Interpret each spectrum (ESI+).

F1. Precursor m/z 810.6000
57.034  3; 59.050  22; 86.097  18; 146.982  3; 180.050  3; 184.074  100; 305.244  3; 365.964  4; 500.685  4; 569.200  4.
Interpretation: Likely formula C46H84NO8P ([M+H]+, ion C46H85NO8P+). Likely class: Glycerophospholipids. Observed at 527 s.
Annotated peaks: 184.074: C5H15NO4P+ | 86.097: C5H12N+ | 59.050: C3H7O+

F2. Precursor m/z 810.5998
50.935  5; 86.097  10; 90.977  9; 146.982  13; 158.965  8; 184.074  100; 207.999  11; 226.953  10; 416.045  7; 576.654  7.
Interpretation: [M+H]+ of PC 38:4, C46H84NO8P. Observed at 706 s.
Annotated peaks: 184.074: C5H15NO4P+ | 86.097: C5H12N+

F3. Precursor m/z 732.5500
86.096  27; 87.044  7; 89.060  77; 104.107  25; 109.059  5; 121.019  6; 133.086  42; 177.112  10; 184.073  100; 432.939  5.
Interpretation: Fragments are those of a phosphatidylcholine. Mass fits PC 32:1, C40H78NO8P, as [M+H]+. Sum composition; the individual chains are not resolved. Observed at 412 s.
Annotated peaks: 184.073: C5H15NO4P+ | 104.107: C5H14NO+ | 87.044: C4H7O2+ | 86.096: C5H12N+

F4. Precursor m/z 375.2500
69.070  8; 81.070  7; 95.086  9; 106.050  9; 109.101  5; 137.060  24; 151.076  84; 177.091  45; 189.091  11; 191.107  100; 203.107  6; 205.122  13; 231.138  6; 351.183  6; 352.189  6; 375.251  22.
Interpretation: Composition C21H36NaO4+; not identified further. Another ion of the same compound would help confirm this. Observed at 389 s.
Annotated peaks: 375.251: precursor | 205.122: C13H17O2+ | 203.107: C13H15O2+ | 191.107: C12H15O2+ | 189.091: C12H13O2+ | 177.091: C11H13O2+ | 151.076: C9H11O2+ | 137.060: C8H9O2+ | 109.101: C8H13+ | 95.086: C7H11+ | 81.070: C6H9+ | 69.070: C5H9+

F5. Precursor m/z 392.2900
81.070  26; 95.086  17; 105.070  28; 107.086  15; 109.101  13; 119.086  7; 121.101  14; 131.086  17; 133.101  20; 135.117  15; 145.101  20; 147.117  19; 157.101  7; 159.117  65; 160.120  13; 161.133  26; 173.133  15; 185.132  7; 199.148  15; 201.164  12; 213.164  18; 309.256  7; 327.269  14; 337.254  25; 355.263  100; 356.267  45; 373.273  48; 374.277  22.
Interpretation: Ion C22H38N3O3+; neutral C22H37N3O3, RDBE 6; structure open. Observed at 311 s.
Annotated peaks: 373.273: C22H35N3O2+• | 355.263: C22H33N3O+• | 213.164: C16H21+ | 201.164: C15H21+ | 199.148: C15H19+ | 185.132: C14H17+ | 173.133: C13H17+ | 161.133: C12H17+ | 159.117: C12H15+ | 157.101: C12H13+ | 147.117: C11H15+ | 145.101: C11H13+ | 135.117: C10H15+ | 133.101: C10H13+ | 131.086: C10H11+ | 121.101: C9H13+ | 119.086: C9H11+ | 109.101: C8H13+ | 107.086: C8H11+ | 105.070: C8H9+ | 95.086: C7H11+ | 81.070: C6H9+

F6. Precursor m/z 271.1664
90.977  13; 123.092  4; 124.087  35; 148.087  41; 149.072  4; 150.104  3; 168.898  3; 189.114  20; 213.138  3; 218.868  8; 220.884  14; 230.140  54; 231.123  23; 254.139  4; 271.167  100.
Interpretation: Composition C14H19N6+; not identified further. Another ion of the same compound would help confirm this. Observed at 708 s.
Annotated peaks: 271.167: precursor | 230.140: C12H16N5+ (C2H3N lost) | 189.114: C10H13N4+ (C4H6N2 lost) | 148.087: C8H10N3+ | 124.087: C6H10N3+ | 123.092: C7H11N2+

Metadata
Sample origin: Mus musculus
Instrument: Q Exactive
This injection: method: reverse phase C18, positive ESI, Q Exactive; material: caecum; extract: methanol-water (1:1)
Data set: ABX 3D Mouse Plates 1-16
